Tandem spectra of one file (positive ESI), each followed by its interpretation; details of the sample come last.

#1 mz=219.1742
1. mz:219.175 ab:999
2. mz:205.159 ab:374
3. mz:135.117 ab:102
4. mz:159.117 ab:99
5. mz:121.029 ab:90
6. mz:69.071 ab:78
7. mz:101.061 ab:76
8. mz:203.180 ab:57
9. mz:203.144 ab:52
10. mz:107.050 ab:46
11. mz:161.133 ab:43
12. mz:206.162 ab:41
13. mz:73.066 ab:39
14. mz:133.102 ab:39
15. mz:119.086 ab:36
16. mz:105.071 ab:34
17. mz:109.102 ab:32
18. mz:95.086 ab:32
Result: Composition C15H23O+; not identified further. Elutes at 11.4 min.
Possible structures for C15H24O2 [M+H-H2O]+ (probability): 2,6-di-tert-butyl-4-methoxyphenol, COc1cc(C(C)(C)C)c(O)c(C(C)(C)C)c1 (0.12); 3,5-Di-tert-butyl-4-hydroxybenzyl alcohol, CC(C)(C)c1cc(CO)cc(C(C)(C)C)c1O (0.10); something else (0.78)

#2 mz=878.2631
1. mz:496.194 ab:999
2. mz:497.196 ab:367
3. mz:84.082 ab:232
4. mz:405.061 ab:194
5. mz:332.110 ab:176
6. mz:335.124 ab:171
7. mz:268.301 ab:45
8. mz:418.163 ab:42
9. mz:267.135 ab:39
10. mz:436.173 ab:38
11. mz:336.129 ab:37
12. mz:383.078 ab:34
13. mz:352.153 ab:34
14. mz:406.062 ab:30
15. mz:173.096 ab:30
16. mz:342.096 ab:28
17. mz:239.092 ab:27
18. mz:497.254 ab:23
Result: Not annotated. Elutes at 11.5 min.

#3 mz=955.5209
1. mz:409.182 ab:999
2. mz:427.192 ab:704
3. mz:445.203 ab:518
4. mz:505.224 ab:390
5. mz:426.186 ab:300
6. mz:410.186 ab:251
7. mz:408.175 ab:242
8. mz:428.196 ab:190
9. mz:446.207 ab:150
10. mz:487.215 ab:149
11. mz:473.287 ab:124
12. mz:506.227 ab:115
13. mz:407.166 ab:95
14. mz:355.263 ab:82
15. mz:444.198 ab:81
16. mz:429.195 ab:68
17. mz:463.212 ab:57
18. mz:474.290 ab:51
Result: Unassigned. Elutes at 11.5 min.

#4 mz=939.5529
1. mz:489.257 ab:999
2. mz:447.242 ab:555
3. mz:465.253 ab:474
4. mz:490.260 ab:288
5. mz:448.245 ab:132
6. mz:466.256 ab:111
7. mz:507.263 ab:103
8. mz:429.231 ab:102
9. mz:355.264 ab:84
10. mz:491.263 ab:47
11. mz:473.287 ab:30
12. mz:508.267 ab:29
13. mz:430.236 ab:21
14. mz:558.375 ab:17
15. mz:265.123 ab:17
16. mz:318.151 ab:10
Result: Unassigned. Elutes at 11.5 min.

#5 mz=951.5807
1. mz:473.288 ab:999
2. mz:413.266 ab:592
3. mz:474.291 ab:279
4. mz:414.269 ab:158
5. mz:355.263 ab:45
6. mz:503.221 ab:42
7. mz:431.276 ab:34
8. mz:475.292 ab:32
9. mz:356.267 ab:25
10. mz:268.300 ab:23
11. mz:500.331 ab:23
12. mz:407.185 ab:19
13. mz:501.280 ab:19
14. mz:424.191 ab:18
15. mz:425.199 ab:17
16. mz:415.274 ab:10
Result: Unassigned. Elutes at 11.5 min.

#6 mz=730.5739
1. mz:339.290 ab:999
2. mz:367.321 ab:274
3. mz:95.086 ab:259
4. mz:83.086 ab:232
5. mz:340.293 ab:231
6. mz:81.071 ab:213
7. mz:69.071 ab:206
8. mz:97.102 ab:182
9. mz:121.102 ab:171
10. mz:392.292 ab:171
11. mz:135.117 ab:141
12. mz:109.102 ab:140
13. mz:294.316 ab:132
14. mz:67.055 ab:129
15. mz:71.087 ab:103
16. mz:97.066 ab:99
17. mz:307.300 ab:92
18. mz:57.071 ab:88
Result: Main product ions: 367.321 C23H43O3+, 339.290 C21H39O3+, 95.086 C7H11+, 83.086 C6H11+. Composition C41H81NO7P+; not identified further. Elutes at 11.6 min.

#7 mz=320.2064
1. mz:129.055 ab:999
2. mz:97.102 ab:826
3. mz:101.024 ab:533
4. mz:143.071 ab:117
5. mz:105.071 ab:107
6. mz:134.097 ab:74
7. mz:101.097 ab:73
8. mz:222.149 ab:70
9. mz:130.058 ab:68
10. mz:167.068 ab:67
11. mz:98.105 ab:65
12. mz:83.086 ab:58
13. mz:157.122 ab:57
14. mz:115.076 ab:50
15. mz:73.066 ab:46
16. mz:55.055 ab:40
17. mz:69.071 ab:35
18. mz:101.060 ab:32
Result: Ion C15H30NO6+, likely [M+NH4]+ of C15H26O6; structure open. Elutes at 11.6 min.

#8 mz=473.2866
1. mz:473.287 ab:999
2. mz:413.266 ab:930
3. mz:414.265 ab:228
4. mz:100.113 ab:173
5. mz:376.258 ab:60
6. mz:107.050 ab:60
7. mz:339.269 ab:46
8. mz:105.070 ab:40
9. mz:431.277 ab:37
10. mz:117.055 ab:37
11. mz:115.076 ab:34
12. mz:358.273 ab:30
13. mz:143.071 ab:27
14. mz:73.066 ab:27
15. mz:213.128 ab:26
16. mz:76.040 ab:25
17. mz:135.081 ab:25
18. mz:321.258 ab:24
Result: Ion C26H42NaO6+, likely [M+Na]+ of C26H42O6; structure open. Elutes at 11.7 min.

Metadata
Organism: Fusarium fujikuroi
Instrument: Q Exactive
Study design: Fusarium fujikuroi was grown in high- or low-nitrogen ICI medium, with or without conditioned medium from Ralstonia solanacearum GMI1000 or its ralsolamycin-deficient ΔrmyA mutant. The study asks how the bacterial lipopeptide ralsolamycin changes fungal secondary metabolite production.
Run details: medium: high-nitrogen ICI medium (60 mM NH4NO3); treatment: unconditioned medium control; material: culture extract
Dataset: Fusarium
MassIVE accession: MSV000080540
